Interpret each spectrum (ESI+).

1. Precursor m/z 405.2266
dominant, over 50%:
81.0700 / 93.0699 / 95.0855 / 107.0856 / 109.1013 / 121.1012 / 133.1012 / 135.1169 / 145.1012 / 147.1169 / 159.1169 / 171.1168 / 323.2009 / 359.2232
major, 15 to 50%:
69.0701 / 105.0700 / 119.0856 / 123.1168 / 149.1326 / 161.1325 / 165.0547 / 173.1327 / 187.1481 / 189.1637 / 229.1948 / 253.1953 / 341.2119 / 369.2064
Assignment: Composition C23H33O6+; not identified further. Elutes at 310 s.
Annotated peaks: m/z 369.2064 C23H29O4+ (2 H2O lost); m/z 359.2232 C22H31O4+ (CH2O2 lost); m/z 341.2119 C22H29O3+ (CH2O2 + H2O lost); m/z 323.2009 C22H27O2+ (CH6O4 lost); m/z 253.1953 C19H25+; m/z 229.1948 C17H25+; m/z 189.1637 C14H21+; m/z 187.1481 C14H19+; m/z 173.1327 C13H17+; m/z 171.1168 C13H15+; m/z 165.0547 C9H9O3+; m/z 161.1325 C12H17+; m/z 149.1326 C11H17+; m/z 135.1169 C10H15+; m/z 123.1168 C9H15+; m/z 119.0856 C9H11+; m/z 109.1013 C8H13+; m/z 107.0856 C8H11+; m/z 105.0700 C8H9+; m/z 95.0855 C7H11+; m/z 93.0699 C7H9+; m/z 81.0700 C6H9+; m/z 69.0701 C5H9+

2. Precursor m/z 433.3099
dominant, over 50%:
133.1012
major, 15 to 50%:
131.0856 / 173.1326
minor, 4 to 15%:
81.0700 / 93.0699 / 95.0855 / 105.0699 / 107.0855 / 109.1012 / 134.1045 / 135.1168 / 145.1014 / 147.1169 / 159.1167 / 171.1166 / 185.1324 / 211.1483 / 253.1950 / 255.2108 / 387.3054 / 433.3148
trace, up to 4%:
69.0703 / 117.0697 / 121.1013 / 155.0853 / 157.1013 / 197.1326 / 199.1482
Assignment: Composition C30H41O2+; not identified further. Elutes at 309 s.
Annotated peaks: m/z 433.3148 C30H41O2+ (precursor); m/z 387.3054 C29H39+ (CH2O2 lost); m/z 255.2108 C19H27+; m/z 253.1950 C19H25+; m/z 211.1483 C16H19+; m/z 185.1324 C14H17+; m/z 173.1326 C13H17+; m/z 171.1166 C13H15+; m/z 135.1168 C10H15+; m/z 109.1012 C8H13+; m/z 107.0855 C8H11+; m/z 105.0699 C8H9+; m/z 95.0855 C7H11+; m/z 93.0699 C7H9+; m/z 81.0700 C6H9+

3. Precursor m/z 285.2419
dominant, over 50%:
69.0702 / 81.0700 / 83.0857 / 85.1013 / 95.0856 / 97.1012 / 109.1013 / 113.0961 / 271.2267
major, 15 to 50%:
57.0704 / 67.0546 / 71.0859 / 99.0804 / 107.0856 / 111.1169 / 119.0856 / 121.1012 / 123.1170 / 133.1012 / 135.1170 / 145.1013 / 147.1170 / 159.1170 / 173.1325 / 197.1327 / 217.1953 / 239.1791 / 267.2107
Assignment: C17H33O3+; most likely C17H32O3 as [M+H]+. No structure assigned. Elutes at 307 s.
Annotated peaks: m/z 271.2267 C16H31O3+ (CH2 lost); m/z 217.1953 C16H25+ (CH8O3 lost); m/z 135.1170 C10H15+; m/z 123.1170 C9H15+; m/z 119.0856 C9H11+; m/z 113.0961 C7H13O+; m/z 111.1169 C8H15+; m/z 109.1013 C8H13+; m/z 107.0856 C8H11+; m/z 99.0804 C6H11O+; m/z 97.1012 C7H13+; m/z 95.0856 C7H11+; m/z 85.1013 C6H13+; m/z 83.0857 C6H11+; m/z 81.0700 C6H9+; m/z 71.0859 C5H11+; m/z 69.0702 C5H9+; m/z 67.0546 C5H7+; m/z 57.0704 C4H9+
Possible structures for C17H32O3 [M+H]+ (probability): 10% methyl 12-oxohexadecanoate, CCCCC(=O)CCCCCCCCCCC(=O)OC; 3% methyl 11-oxohexadecanoate, CCCCCC(=O)CCCCCCCCCC(=O)OC; 87% something else

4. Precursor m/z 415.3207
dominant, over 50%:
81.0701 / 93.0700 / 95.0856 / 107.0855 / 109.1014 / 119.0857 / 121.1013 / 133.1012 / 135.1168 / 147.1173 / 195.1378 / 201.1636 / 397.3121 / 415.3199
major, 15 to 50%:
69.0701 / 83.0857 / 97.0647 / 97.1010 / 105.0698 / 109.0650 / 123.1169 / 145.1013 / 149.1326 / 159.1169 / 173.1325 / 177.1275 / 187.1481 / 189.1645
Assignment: Composition C27H43O3+; not identified further. Elutes at 312 s.
Annotated peaks: m/z 415.3199 C27H43O3+ (precursor); m/z 397.3121 C27H41O2+ (H2O lost); m/z 201.1636 C15H21+; m/z 195.1378 C12H19O2+; m/z 189.1645 C14H21+; m/z 187.1481 C14H19+; m/z 177.1275 C12H17O+; m/z 173.1325 C13H17+; m/z 149.1326 C11H17+; m/z 135.1168 C10H15+; m/z 123.1169 C9H15+; m/z 119.0857 C9H11+; m/z 109.1014 C8H13+; m/z 109.0650 C7H9O+; m/z 107.0855 C8H11+; m/z 105.0698 C8H9+; m/z 97.1010 C7H13+; m/z 97.0647 C6H9O+; m/z 95.0856 C7H11+; m/z 93.0700 C7H9+; m/z 83.0857 C6H11+; m/z 81.0701 C6H9+; m/z 69.0701 C5H9+

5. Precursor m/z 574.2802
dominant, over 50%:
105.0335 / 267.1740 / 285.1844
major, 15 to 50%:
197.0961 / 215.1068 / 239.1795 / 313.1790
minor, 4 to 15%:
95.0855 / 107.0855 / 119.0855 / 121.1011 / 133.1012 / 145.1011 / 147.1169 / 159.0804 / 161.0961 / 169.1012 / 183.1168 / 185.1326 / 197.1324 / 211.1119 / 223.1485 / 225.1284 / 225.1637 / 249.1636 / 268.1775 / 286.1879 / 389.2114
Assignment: C34H40NO7+; most likely C34H36O7 as [M+NH4]+. No structure assigned. Elutes at 301 s.
Annotated peaks: m/z 389.2114 C26H29O3+; m/z 313.1790 C20H25O3+; m/z 285.1844 C19H25O2+; m/z 267.1740 C19H23O+; m/z 249.1636 C19H21+; m/z 239.1795 C18H23+; m/z 225.1637 C17H21+; m/z 225.1284 C16H17O+; m/z 223.1485 C17H19+; m/z 215.1068 C14H15O2+; m/z 211.1119 C15H15O+; m/z 197.1324 C15H17+; m/z 197.0961 C14H13O+; m/z 185.1326 C14H17+; m/z 183.1168 C14H15+; m/z 169.1012 C13H13+; m/z 161.0961 C11H13O+; m/z 159.0804 C11H11O+; m/z 119.0855 C9H11+; m/z 107.0855 C8H11+; m/z 105.0335 C7H5O+; m/z 95.0855 C7H11+
Possible structures for C34H36O7 [M+NH4]+ (probability): 21% Scabronine C, CC(C)C1=C2C3CC(OC(=O)c4ccccc4)C(COC(=O)c4ccccc4)=CC(=O)C3(C)CCC2(C(=O)O)CC1; 3% C=C1C2CCC3C4(C)CCCC(C)(C(=O)O)C4C(OC(=O)c4ccccc4)C(=O)C3(C2)C1OC(=O)c1ccccc1 (in silico); 76% something else

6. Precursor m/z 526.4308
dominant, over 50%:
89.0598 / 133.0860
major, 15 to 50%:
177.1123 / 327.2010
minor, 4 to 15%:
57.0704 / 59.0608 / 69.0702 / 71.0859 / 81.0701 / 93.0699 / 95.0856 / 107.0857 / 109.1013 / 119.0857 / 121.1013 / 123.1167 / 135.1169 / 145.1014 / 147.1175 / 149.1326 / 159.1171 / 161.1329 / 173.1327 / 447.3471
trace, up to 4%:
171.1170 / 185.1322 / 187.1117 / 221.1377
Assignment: C27H60NO8+; most likely C27H56O8 as [M+NH4]+. No structure assigned. Elutes at 306 s.
Annotated peaks: m/z 327.2010 C14H31O8+; m/z 173.1327 C13H17+; m/z 161.1329 C12H17+; m/z 149.1326 C11H17+; m/z 135.1169 C10H15+; m/z 123.1167 C9H15+; m/z 119.0857 C9H11+; m/z 109.1013 C8H13+; m/z 107.0857 C8H11+; m/z 95.0856 C7H11+; m/z 93.0699 C7H9+; m/z 81.0701 C6H9+; m/z 71.0859 C5H11+; m/z 69.0702 C5H9+; m/z 57.0704 C4H9+
Possible structures for C27H56O8 [M+NH4]+ (probability): 19% CCCCCCCCCCCCCOCCOCCOCCOCCOCCOCCOCCO; 10% CCCCCCCCCCCC(C)OCCOCCOCCOCCOCCOCCOCCO (in silico); 71% something else

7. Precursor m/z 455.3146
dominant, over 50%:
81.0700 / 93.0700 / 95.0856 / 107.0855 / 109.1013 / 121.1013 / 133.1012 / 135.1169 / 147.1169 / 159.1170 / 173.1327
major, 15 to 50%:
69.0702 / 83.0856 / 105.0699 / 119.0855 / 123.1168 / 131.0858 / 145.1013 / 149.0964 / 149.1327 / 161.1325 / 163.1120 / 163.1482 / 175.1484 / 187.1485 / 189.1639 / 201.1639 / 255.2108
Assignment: Composition C29H43O4+; not identified further. Elutes at 305 s.
Annotated peaks: m/z 255.2108 C19H27+; m/z 201.1639 C15H21+; m/z 189.1639 C14H21+; m/z 187.1485 C14H19+; m/z 175.1484 C13H19+; m/z 173.1327 C13H17+; m/z 163.1482 C12H19+; m/z 163.1120 C11H15O+; m/z 161.1325 C12H17+; m/z 149.1327 C11H17+; m/z 149.0964 C10H13O+; m/z 135.1169 C10H15+; m/z 123.1168 C9H15+; m/z 119.0855 C9H11+; m/z 109.1013 C8H13+; m/z 107.0855 C8H11+; m/z 105.0699 C8H9+; m/z 95.0856 C7H11+; m/z 93.0700 C7H9+; m/z 83.0856 C6H11+; m/z 81.0700 C6H9+; m/z 69.0702 C5H9+

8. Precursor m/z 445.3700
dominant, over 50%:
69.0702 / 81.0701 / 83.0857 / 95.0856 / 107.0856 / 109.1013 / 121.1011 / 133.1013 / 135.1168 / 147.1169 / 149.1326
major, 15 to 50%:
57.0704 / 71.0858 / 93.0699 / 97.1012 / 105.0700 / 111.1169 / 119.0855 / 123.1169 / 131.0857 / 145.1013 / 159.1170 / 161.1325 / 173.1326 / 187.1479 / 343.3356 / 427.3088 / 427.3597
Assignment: Composition C29H49O3+; not identified further. Elutes at 311 s.
Annotated peaks: m/z 343.3356 C25H43+; m/z 187.1479 C14H19+; m/z 173.1326 C13H17+; m/z 161.1325 C12H17+; m/z 149.1326 C11H17+; m/z 135.1168 C10H15+; m/z 123.1169 C9H15+; m/z 119.0855 C9H11+; m/z 111.1169 C8H15+; m/z 109.1013 C8H13+; m/z 107.0856 C8H11+; m/z 105.0700 C8H9+; m/z 97.1012 C7H13+; m/z 95.0856 C7H11+; m/z 93.0699 C7H9+; m/z 83.0857 C6H11+; m/z 81.0701 C6H9+; m/z 71.0858 C5H11+; m/z 69.0702 C5H9+; m/z 57.0704 C4H9+

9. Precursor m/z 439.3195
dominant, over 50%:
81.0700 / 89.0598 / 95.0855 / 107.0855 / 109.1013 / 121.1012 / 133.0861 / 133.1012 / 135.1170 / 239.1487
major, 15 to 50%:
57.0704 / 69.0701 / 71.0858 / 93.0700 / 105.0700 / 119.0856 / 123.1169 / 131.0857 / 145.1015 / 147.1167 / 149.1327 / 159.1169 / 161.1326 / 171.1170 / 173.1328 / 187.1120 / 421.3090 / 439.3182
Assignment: Level 3: related to the [M+H-H2O]+ ion of enoxolone, CC1(C(=O)O)CCC2(C)CCC3(C)C(=CC(=O)C4C5(C)CCC(O)C(C)(C)C5CCC43C)C2C1, with -CH2 (-14.0157 Da). That gives C29H43O3+. The link is tentative. Elutes at 305 s.
Annotated peaks: m/z 439.3182 C29H43O3+ (precursor); m/z 421.3090 C29H41O2+ (H2O lost); m/z 173.1328 C13H17+; m/z 171.1170 C13H15+; m/z 161.1326 C12H17+; m/z 149.1327 C11H17+; m/z 135.1170 C10H15+; m/z 123.1169 C9H15+; m/z 119.0856 C9H11+; m/z 109.1013 C8H13+; m/z 107.0855 C8H11+; m/z 105.0700 C8H9+; m/z 95.0855 C7H11+; m/z 93.0700 C7H9+; m/z 81.0700 C6H9+; m/z 69.0701 C5H9+

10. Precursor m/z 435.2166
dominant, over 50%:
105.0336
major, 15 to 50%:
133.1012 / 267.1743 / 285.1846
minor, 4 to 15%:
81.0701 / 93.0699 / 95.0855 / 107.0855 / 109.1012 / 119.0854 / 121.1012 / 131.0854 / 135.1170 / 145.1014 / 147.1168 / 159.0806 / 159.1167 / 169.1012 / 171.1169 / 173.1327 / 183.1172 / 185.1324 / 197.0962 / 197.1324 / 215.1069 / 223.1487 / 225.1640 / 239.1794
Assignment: Best ion formula, uncertain: C27H31O5+. Elutes at 302 s.
Annotated peaks: m/z 285.1846 C19H25O2+; m/z 267.1743 C19H23O+; m/z 239.1794 C18H23+; m/z 225.1640 C17H21+; m/z 223.1487 C17H19+; m/z 215.1069 C14H15O2+; m/z 197.1324 C15H17+; m/z 197.0962 C14H13O+; m/z 185.1324 C14H17+; m/z 183.1172 C14H15+; m/z 173.1327 C13H17+; m/z 171.1169 C13H15+; m/z 169.1012 C13H13+; m/z 159.0806 C11H11O+; m/z 135.1170 C10H15+; m/z 119.0854 C9H11+; m/z 109.1012 C8H13+; m/z 107.0855 C8H11+; m/z 105.0336 C7H5O+; m/z 95.0855 C7H11+; m/z 93.0699 C7H9+; m/z 81.0701 C6H9+

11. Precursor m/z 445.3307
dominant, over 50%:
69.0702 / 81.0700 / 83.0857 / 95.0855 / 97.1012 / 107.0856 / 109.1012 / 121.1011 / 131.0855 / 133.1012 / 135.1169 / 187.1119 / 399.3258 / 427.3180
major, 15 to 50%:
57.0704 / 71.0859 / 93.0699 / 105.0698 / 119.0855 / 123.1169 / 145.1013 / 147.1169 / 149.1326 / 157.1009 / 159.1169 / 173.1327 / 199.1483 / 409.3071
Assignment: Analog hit: cholestan-6-oxo-3,5-diol (LMST01010126) | CC(C)CCCC(C)C1CCC2C3CC(=O)C4(O)CC(O)CCC4(C)C3CCC12C | [M+H-H2O]+ | delta +43.9898 | +CO2. That gives C28H45O4+. The link is tentative. Elutes at 301 s.
Annotated peaks: m/z 199.1483 C15H19+; m/z 173.1327 C13H17+; m/z 157.1009 C12H13+; m/z 149.1326 C11H17+; m/z 135.1169 C10H15+; m/z 123.1169 C9H15+; m/z 119.0855 C9H11+; m/z 109.1012 C8H13+; m/z 107.0856 C8H11+; m/z 105.0698 C8H9+; m/z 97.1012 C7H13+; m/z 95.0855 C7H11+; m/z 93.0699 C7H9+; m/z 83.0857 C6H11+; m/z 81.0700 C6H9+; m/z 71.0859 C5H11+; m/z 69.0702 C5H9+; m/z 57.0704 C4H9+

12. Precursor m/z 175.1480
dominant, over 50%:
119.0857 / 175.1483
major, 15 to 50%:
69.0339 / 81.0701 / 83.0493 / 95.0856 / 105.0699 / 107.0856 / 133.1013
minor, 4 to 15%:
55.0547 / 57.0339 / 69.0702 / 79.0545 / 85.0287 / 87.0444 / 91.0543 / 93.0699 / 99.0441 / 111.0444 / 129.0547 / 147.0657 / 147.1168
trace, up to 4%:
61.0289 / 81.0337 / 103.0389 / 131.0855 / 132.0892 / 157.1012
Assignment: Composition C13H19+; not identified further. Elutes at 306 s.
Annotated peaks: m/z 175.1483 C13H19+ (precursor); m/z 119.0857 C9H11+ (C4H8 lost); m/z 107.0856 C8H11+ (C5H8 lost); m/z 105.0699 C8H9+ (C5H10 lost); m/z 95.0856 C7H11+ (C6H8 lost); m/z 93.0699 C7H9+ (C6H10 lost); m/z 91.0543 C7H7+ (C6H12 lost); m/z 81.0701 C6H9+ (C7H10 lost); m/z 79.0545 C6H7+ (C7H12 lost); m/z 69.0702 C5H9+; m/z 55.0547 C4H7+

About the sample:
Source given for the study: environmental samples
MS platform: Q Exactive
Study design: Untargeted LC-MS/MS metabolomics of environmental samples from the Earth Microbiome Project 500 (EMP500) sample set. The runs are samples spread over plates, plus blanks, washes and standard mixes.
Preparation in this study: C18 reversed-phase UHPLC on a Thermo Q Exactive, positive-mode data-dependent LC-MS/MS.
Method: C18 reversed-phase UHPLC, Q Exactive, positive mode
Data set: EMP 500 Metabolomics
